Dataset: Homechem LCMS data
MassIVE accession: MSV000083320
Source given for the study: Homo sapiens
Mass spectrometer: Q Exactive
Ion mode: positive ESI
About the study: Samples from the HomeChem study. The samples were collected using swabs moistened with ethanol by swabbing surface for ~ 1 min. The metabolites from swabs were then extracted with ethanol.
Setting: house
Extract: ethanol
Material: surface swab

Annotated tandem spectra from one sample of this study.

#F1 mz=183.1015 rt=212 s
{183.102, 41} "C10H15O3+ (precursor)", {165.091, 100} "C10H13O2+ loss of H2O", {147.080, 47} "C10H11O+ loss of 2 H2O", {137.096, 32} "C9H13O+ loss of CH2O2", {125.060, 41} "C7H9O2+ loss of C3H6O", {123.080, 87} "C8H11O+ loss of C2H4O2", {123.044, 29} "C7H7O2+ loss of C3H8O", {99.044, 49} "C5H7O2+ loss of C5H8O", {95.085, 51} "C7H11+ loss of C3H4O3", {95.049, 65} "C6H7O+ loss of C4H8O2"
-> The ion is C10H15O3+. Confidence 1.00.

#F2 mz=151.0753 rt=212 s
{151.075, 11} "C9H11O2+ (precursor)", {133.065, 4} "C9H9O+ loss of H2O", {123.080, 100} "C8H11O+ loss of CO", {107.085, 2}, {105.070, 28} "C8H9+ loss of CH2O2", {95.085, 12} "C7H11+ loss of C2O2", {93.070, 3}, {81.070, 3}, {79.054, 5} "C6H7+ loss of C3H4O2"
-> The ion is C9H11O2+. Confidence 1.00.

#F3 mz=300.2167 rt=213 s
{300.217, 42} "C16H30NO4+ (precursor)", {241.143, 15} "C13H21O4+ loss of C3H9N", {171.065, 3}, {144.102, 3}, {139.111, 16} "C9H15O+", {121.101, 2}, {111.117, 10} "C8H15+", {85.028, 100} "C4H5O2+"
-> acylcarnitine; CAR 9:1; C16H29NO4; [M+H]+.

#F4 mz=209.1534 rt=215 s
{209.153, 75} "C13H21O2+ (precursor)", {151.111, 100} "C10H15O+ loss of C3H6O", {149.096, 59} "C10H13O+ loss of C3H8O", {149.060, 75}, {123.080, 78} "C8H11O+ loss of C5H10O", {121.101, 74} "C9H13+ loss of C4H8O2", {121.065, 62} "C8H9O+ loss of C5H12O", {107.085, 62} "C8H11+", {99.044, 57} "C5H7O2+", {93.070, 67} "C7H9+"
-> The ion is C13H21O2+. Confidence 1.00.

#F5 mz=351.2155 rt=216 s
{351.214, 100} "C20H31O5+ (precursor)", {333.205, 7} "C20H29O4+ loss of H2O", {183.101, 6} "C10H15O3+", {153.091, 18} "C9H13O2+", {149.096, 8} "C10H13O+", {135.080, 7}, {109.065, 11} "C7H9O+", {107.085, 7} "C8H11+", {101.060, 7} "C5H9O2+", {99.044, 18} "C5H7O2+"
-> Formula only (level 4): ion C20H31O5+; adduct uncertain.

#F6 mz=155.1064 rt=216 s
{155.106, 54} "C9H15O2+ (precursor)", {137.096, 34} "C9H13O+ loss of H2O", {113.964, 33}, {109.101, 56} "C8H13+ loss of CH2O2", {99.044, 24} "C5H7O2+ loss of C4H8", {97.065, 30} "C6H9O+ loss of C3H6O", {95.085, 100} "C7H11+ loss of C2H4O2", {95.049, 32} "C6H7O+ loss of C3H8O", {93.070, 22} "C7H9+ loss of C2H6O2", {85.028, 20} "C4H5O2+ loss of C5H10"
-> The ion is C9H15O2+. Confidence 1.00.

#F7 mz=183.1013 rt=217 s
{183.102, 78} "C10H15O3+ (precursor)", {165.091, 91} "C10H13O2+ loss of H2O", {137.096, 52} "C9H13O+ loss of CH2O2", {125.059, 73} "C7H9O2+ loss of C3H6O", {123.080, 100} "C8H11O+ loss of C2H4O2", {123.044, 94} "C7H7O2+ loss of C3H8O", {99.044, 79} "C5H7O2+ loss of C5H8O", {97.065, 45} "C6H9O+ loss of C4H6O2", {95.085, 41} "C7H11+ loss of C3H4O3", {95.049, 91} "C6H7O+ loss of C4H8O2"
-> The ion is C10H15O3+. Confidence 1.00.

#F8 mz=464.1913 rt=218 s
{288.159, 100} "C17H22NO3+", {203.070, 83} "C12H11O3+", {175.075, 3}, {171.044, 2}, {143.049, 3}, {137.060, 14} "C8H9O2+", {112.075, 4} "C6H10NO+", {86.096, 2}, {84.081, 2}
-> Likely formula C23H29NO9 ([M+H]+, ion C23H30NO9+). Class: Organooxygen compounds. Confidence 0.99.
Candidates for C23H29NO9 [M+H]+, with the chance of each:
- COc1cc(C=CC=CC(=O)N2CCCCC2)ccc1OC1OC(C(=O)O)C(O)C(O)C1O (in silico), p=21%
- COc1ccc(C=CC=CC(=O)N2CCCCC2)cc1OC1OC(C(=O)O)C(O)C(O)C1O (in silico), p=3%
- none of these, p=76%

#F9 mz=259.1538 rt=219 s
{259.153, 33} "C13H23O5+ (precursor)", {203.127, 24} "C10H19O4+ loss of C3H4O", {175.096, 32} "C8H15O4+ loss of C5H8O", {157.086, 47} "C8H13O3+", {139.075, 35} "C8H11O2+", {129.091, 11} "C7H13O2+", {121.065, 11} "C8H9O+", {111.080, 62} "C7H11O+", {93.070, 11} "C7H9+", {83.086, 100} "C6H11+"
-> Likely formula C13H22O5 ([M+H]+, ion C13H23O5+). Confidence 0.96.

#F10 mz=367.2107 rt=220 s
{367.209, 100} "C20H31O6+ (precursor)", {349.200, 22} "C20H29O5+ loss of H2O", {165.091, 32} "C10H13O2+", {137.096, 20} "C9H13O+", {123.080, 25} "C8H11O+", {109.065, 43} "C7H9O+", {107.085, 19} "C8H11+", {99.080, 20} "C6H11O+", {99.044, 84} "C5H7O2+", {93.070, 21} "C7H9+"
-> Best ion formula, uncertain: C20H31O6+. Confidence 0.67.

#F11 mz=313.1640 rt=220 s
{313.163, 40} "C16H25O6+ (precursor)", {295.153, 44} "C16H23O5+ loss of H2O", {189.112, 70} "C9H17O4+", {169.086, 51} "C9H13O3+", {125.096, 100}, {125.059, 73} "C7H9O2+", {107.085, 39} "C8H11+", {97.101, 91} "C7H13+", {97.065, 55} "C6H9O+", {85.028, 38} "C4H5O2+"
-> Likely formula C16H24O6 ([M+H]+, ion C16H25O6+). Confidence 0.83.

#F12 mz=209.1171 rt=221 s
{163.112, 100} "C11H15O+ loss of CH2O2", {145.101, 83} "C11H13+ loss of CH2O2 + H2O", {139.112, 37}, {135.117, 100} "C10H15+ loss of C2H2O3", {121.101, 35} "C9H13+ loss of C3H4O3", {107.085, 81} "C8H11+", {95.085, 99} "C7H11+", {93.070, 90} "C7H9+", {81.070, 46} "C6H9+", {79.054, 54} "C6H7+"
-> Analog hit: Dihydroactinidiolide | CC1(C)CCCC2(C)OC(=O)C=C12 | [M+H]+ | delta +27.9949 | +CO. 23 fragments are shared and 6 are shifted. That gives C12H16O3 ([M+H]+). The link is tentative.

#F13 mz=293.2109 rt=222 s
{293.211, 72} "C18H29O3+ (precursor)", {275.200, 53} "C18H27O2+ loss of H2O", {189.127, 64} "C13H17O+", {155.106, 41} "C9H15O2+", {149.096, 73} "C10H13O+", {127.112, 100} "C8H15O+", {125.096, 42}, {123.080, 66} "C8H11O+", {107.085, 73} "C8H11+", {105.070, 42} "C8H9+"
-> The ion is C18H29O3+. May be an in-source fragment. Confidence 1.00.

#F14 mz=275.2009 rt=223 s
{275.200, 39} "C18H27O2+ (precursor)", {257.190, 11} "C18H25O+ loss of H2O", {189.127, 100} "C13H17O+ loss of C5H10O", {177.127, 9} "C12H17O+ loss of C6H10O", {171.116, 12} "C13H15+", {147.117, 15} "C11H15+", {145.101, 10} "C11H13+", {133.101, 10} "C10H13+", {119.085, 14} "C9H11+", {105.070, 9} "C8H9+"
-> The ion is C18H27O2+. May be an in-source fragment. Confidence 1.00.

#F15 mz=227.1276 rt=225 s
{227.126, 50} "C12H19O4+ (precursor)", {181.049, 25}, {155.070, 36} "C8H11O3+ loss of C4H8O", {151.112, 21} "C10H15O+ loss of C2H4O3", {140.047, 100} "C7H8O3+•", {125.096, 38}, {109.101, 27} "C8H13+", {107.085, 23} "C8H11+", {97.101, 30} "C7H13+", {95.049, 26} "C6H7O+"
-> The ion is C12H19O4+. Confidence 0.99.

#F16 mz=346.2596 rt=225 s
{311.221, 7} "C18H31O4+ loss of H2O + NH3", {293.210, 6} "C18H29O3+ loss of 2 H2O + NH3", {287.104, 12}, {275.200, 7} "C18H27O2+ loss of H9NO3", {211.169, 6} "C13H23O2+", {193.158, 8}, {157.077, 8}, {127.111, 6} "C8H15O+", {121.101, 10} "C9H13+", {85.028, 100} "C4H5O2+"
-> acylcarnitine; CAR 11:0;O; C18H35NO5; [M+H]+.

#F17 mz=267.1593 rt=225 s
{267.158, 98} "C15H23O4+ (precursor)", {249.148, 70} "C15H21O3+ loss of H2O", {231.138, 36} "C15H19O2+ loss of 2 H2O", {209.117, 100} "C12H17O3+ loss of C3H6O", {207.137, 43} "C13H19O2+ loss of C2H4O2", {191.106, 41} "C12H15O2+ loss of C3H8O2", {123.080, 30} "C8H11O+", {107.085, 38} "C8H11+", {99.044, 35} "C5H7O2+", {95.085, 30} "C7H11+"
-> The ion is C15H23O4+. Confidence 1.00.

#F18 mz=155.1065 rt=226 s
{155.106, 13} "C9H15O2+ (precursor)", {137.096, 13} "C9H13O+ loss of H2O", {127.111, 11} "C8H15O+ loss of CO", {119.085, 13} "C9H11+ loss of 2 H2O", {109.101, 43} "C8H13+ loss of CH2O2", {99.080, 18} "C6H11O+ loss of C3H4O", {95.085, 100} "C7H11+ loss of C2H4O2", {95.049, 11} "C6H7O+ loss of C3H8O", {93.070, 19} "C7H9+ loss of C2H6O2", {85.028, 35} "C4H5O2+ loss of C5H10"
-> The ion is C9H15O2+. May be an in-source fragment. Confidence 1.00.

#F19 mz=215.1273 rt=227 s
{197.117, 5} "C11H17O3+ loss of H2O", {169.101, 3}, {151.075, 77} "C9H11O2+ loss of C2H8O2", {141.091, 3}, {133.064, 7} "C9H9O+ loss of C2H10O3", {123.080, 100} "C8H11O+ loss of C3H8O3", {105.070, 22} "C8H9+", {95.085, 25} "C7H11+", {81.070, 8} "C6H9+", {79.054, 7} "C6H7+"
-> The ion is C11H19O4+. May be an in-source fragment. Confidence 1.00.

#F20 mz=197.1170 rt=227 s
{197.117, 3} "C11H17O3+ (precursor)", {151.075, 56} "C9H11O2+ loss of C2H6O", {133.065, 6} "C9H9O+ loss of C2H8O2", {123.080, 100} "C8H11O+ loss of C3H6O2", {109.065, 3}, {105.070, 25} "C8H9+ loss of C3H8O3", {95.085, 20} "C7H11+", {81.070, 3}, {79.054, 5} "C6H7+"
-> The ion is C11H17O3+. Confidence 1.00.

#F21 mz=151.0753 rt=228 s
{151.075, 12} "C9H11O2+ (precursor)", {133.065, 6} "C9H9O+ loss of H2O", {123.080, 100} "C8H11O+ loss of CO", {107.085, 4} "C8H11+ loss of CO2", {105.070, 38} "C8H9+ loss of CH2O2", {95.085, 13} "C7H11+ loss of C2O2", {93.070, 3}, {91.054, 3}, {81.070, 4} "C6H9+ loss of C3H2O2", {79.054, 7} "C6H7+ loss of C3H4O2"
-> The ion is C9H11O2+. Confidence 1.00.

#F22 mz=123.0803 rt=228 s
{123.080, 100} "C8H11O+ (precursor)", {105.070, 5} "C8H9+ loss of H2O", {103.054, 1}, {95.085, 25} "C7H11+ loss of CO", {95.049, 5} "C6H7O+ loss of C2H4", {93.070, 5} "C7H9+ loss of CH2O", {91.054, 1}, {81.070, 11} "C6H9+ loss of C2H2O", {81.034, 1}, {79.054, 10} "C6H7+ loss of C2H4O"
-> The ion is C8H11O+. Confidence 1.00.

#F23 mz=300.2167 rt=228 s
{300.217, 26} "C16H30NO4+ (precursor)", {241.143, 23} "C13H21O4+ loss of C3H9N", {157.122, 14} "C9H17O2+", {139.112, 20} "C9H15O+", {87.044, 4} "C4H7O2+", {85.028, 100} "C4H5O2+"
-> [M+H]+ of CAR 9:1, C16H29NO4 (rule-based lipid annotation).

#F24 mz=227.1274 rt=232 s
{227.127, 100} "C12H19O4+ (precursor)", {189.112, 28} "C9H17O4+ loss of C3H2", {163.111, 15} "C11H15O+ loss of CH2O2 + H2O", {135.080, 13}, {125.096, 69}, {109.101, 16} "C8H13+", {107.085, 29} "C8H11+", {97.101, 52} "C7H13+", {93.070, 14} "C7H9+", {79.054, 16} "C6H7+"
-> The ion is C12H19O4+. Confidence 1.00.

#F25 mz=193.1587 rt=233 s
{193.158, 60} "C13H21O+ (precursor)", {175.148, 56} "C13H19+ loss of H2O", {147.117, 13} "C11H15+ loss of C2H6O", {137.096, 13} "C9H13O+ loss of C4H8", {135.117, 100} "C10H15+ loss of C3H6O", {133.101, 46} "C10H13+ loss of C3H8O", {119.085, 23} "C9H11+ loss of C4H10O", {107.085, 30} "C8H11+ loss of C5H10O", {105.070, 15} "C8H9+ loss of C5H12O", {93.070, 17} "C7H9+"
-> The ion is C13H21O+. Confidence 1.00.

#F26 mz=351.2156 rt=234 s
{351.214, 100} "C20H31O5+ (precursor)", {333.205, 29} "C20H29O4+ loss of H2O", {293.174, 54} "C17H25O4+ loss of C3H6O", {209.117, 43} "C12H17O3+", {183.101, 27} "C10H15O3+", {167.106, 22} "C10H15O2+", {149.096, 22} "C10H13O+", {107.085, 19} "C8H11+", {99.044, 16} "C5H7O2+", {93.070, 18} "C7H9+"
-> The ion is C20H31O5+. Confidence 1.00.

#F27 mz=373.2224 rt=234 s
{373.222, 40} "C19H33O7+ (precursor)", {245.138, 18} "C12H21O5+", {189.112, 29} "C9H17O4+", {175.096, 39} "C8H15O4+", {129.091, 16} "C7H13O2+", {125.096, 55}, {111.080, 39} "C7H11O+", {107.085, 18} "C8H11+", {97.101, 55} "C7H13+", {83.086, 100} "C6H11+"
-> Best ion formula, uncertain: C19H33O7+. Confidence 0.88.

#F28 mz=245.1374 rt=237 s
{245.136, 60} "C12H21O5+ (precursor)", {189.112, 59} "C9H17O4+ loss of C3H4O", {171.102, 15} "C9H15O3+ loss of C3H6O2", {135.080, 12}, {125.096, 100}, {107.085, 26} "C8H11+", {97.101, 90} "C7H13+", {83.086, 28} "C6H11+", {81.070, 10} "C6H9+", {79.054, 12} "C6H7+"
-> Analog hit: Diethyl 2-methyl-3-oxosuccinate | CCOC(=O)C(=O)C(C)C(=O)OCC | [M+H]+ | delta +42.0470 | +C3H6. (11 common, 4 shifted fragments) So [M+H]+ of C12H20O5. The scaffold is a hypothesis. Possibly an in-source product of F27.

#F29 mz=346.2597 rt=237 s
{346.258, 70} "C18H36NO5+ (precursor)", {269.174, 5} "C15H25O4+ loss of C3H11NO", {167.143, 6} "C11H19O+", {149.133, 4} "C11H17+", {145.049, 11} "C6H9O4+", {144.101, 3}, {107.085, 2}, {85.028, 100} "C4H5O2+", {83.086, 3}
-> Lipid: CAR 11:0;O (C18H35NO5, [M+H]+).

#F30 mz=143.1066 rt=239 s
{143.106, 8} "C8H15O2+ (precursor)", {125.096, 39}, {107.085, 24} "C8H11+ loss of 2 H2O", {100.112, 5}, {97.101, 100} "C7H13+ loss of CH2O2", {85.065, 9} "C5H9O+ loss of C3H6O", {83.086, 61} "C6H11+ loss of C2H4O2", {83.049, 5} "C5H7O+ loss of C3H8O", {81.070, 14} "C6H9+ loss of C2H6O2", {79.054, 12} "C6H7+ loss of C2H8O2"
-> The ion is C8H15O2+. Confidence 1.00.

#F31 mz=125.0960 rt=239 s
{125.096, 100}, {109.065, 2} "C7H9O+ loss of CH4", {107.085, 24} "C8H11+ loss of H2O", {105.070, 2}, {97.101, 35} "C7H13+ loss of CO", {91.054, 3} "C7H7+ loss of CH6O", {83.086, 7} "C6H11+ loss of C2H2O", {83.049, 11} "C5H7O+ loss of C3H6", {81.070, 32} "C6H9+ loss of C2H4O", {79.054, 23} "C6H7+ loss of C2H6O"
-> The ion is C8H13O+. Confidence 1.00.

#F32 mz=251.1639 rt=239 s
{251.164, 100} "C15H23O3+ (precursor)", {233.153, 62} "C15H21O2+ loss of H2O", {175.112, 81} "C12H15O+ loss of C3H8O2", {133.101, 58} "C10H13+", {125.096, 49}, {123.080, 72} "C8H11O+", {109.065, 52} "C7H9O+", {107.085, 45} "C8H11+", {93.070, 74} "C7H9+", {85.065, 54} "C5H9O+"
-> The ion is C15H23O3+. Confidence 1.00.

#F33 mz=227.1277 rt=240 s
{227.127, 100} "C12H19O4+ (precursor)", {189.112, 29} "C9H17O4+ loss of C3H2", {171.101, 9} "C9H15O3+ loss of C3H4O", {135.080, 7}, {125.096, 53}, {109.101, 7} "C8H13+", {107.085, 15} "C8H11+", {97.101, 43} "C7H13+", {83.086, 9} "C6H11+", {79.054, 9} "C6H7+"
-> The ion is C12H19O4+. Confidence 1.00.

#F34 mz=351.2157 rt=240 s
{351.215, 100} "C20H31O5+ (precursor)", {333.205, 65} "C20H29O4+ loss of H2O", {209.117, 60} "C12H17O3+", {183.101, 55} "C10H15O3+", {167.106, 46} "C10H15O2+", {149.096, 63} "C10H13O+", {125.096, 77}, {125.060, 45} "C7H9O2+", {107.085, 49} "C8H11+", {99.044, 76} "C5H7O2+"
-> The ion is C20H31O5+. Confidence 1.00.

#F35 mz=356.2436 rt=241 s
{356.242, 100} "C19H34NO5+ (precursor)", {232.118, 16} "C10H18NO5+", {153.127, 38} "C10H17O+", {144.102, 8} "C7H14NO2+", {135.117, 52} "C10H15+", {107.085, 19} "C8H11+", {93.070, 23} "C7H9+", {85.028, 44} "C4H5O2+", {81.070, 8} "C6H9+", {79.054, 17} "C6H7+"
-> CAR 12:2;O, C19H33NO5, [M+H]+; acylcarnitine by its class-specific fragments.

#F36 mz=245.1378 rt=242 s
{245.137, 61} "C12H21O5+ (precursor)", {189.112, 66} "C9H17O4+ loss of C3H4O", {171.101, 13} "C9H15O3+ loss of C3H6O2", {159.117, 11}, {135.080, 11}, {125.096, 100}, {107.085, 27} "C8H11+", {97.101, 95} "C7H13+", {83.086, 24} "C6H11+", {81.070, 10} "C6H9+"
-> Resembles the [M+H]+ spectrum of Diethyl 2-methyl-3-oxosuccinate (CCOC(=O)C(=O)C(C)C(=O)OCC, m/z 203.0914); the precursor differs by +C3H6. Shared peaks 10, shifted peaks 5. Ion C12H21O5+, neutral C12H20O5. The link is tentative.

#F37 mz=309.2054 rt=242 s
{309.205, 12} "C18H29O4+ (precursor)", {291.195, 40} "C18H27O3+ loss of H2O", {223.133, 48} "C13H19O3+ loss of C5H10O", {205.122, 100} "C13H17O2+", {187.111, 13}, {163.112, 15} "C11H15O+", {155.106, 10} "C9H15O2+", {127.112, 31} "C8H15O+", {109.065, 17} "C7H9O+", {99.044, 41} "C5H7O2+"
-> The ion is C18H29O4+. Confidence 0.99.

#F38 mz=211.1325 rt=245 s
{193.122, 54} "C12H17O2+ loss of H2O", {175.112, 38} "C12H15O+ loss of 2 H2O", {153.091, 51} "C9H13O2+ loss of C3H6O", {133.101, 73} "C10H13+ loss of C2H6O3", {119.085, 41} "C9H11+ loss of C3H8O3", {105.070, 43} "C8H9+", {99.044, 100} "C5H7O2+", {95.049, 38} "C6H7O+", {93.070, 40} "C7H9+", {85.065, 60} "C5H9O+"
-> Likely formula C12H18O3 ([M+H]+, ion C12H19O3+). Confidence 0.80.
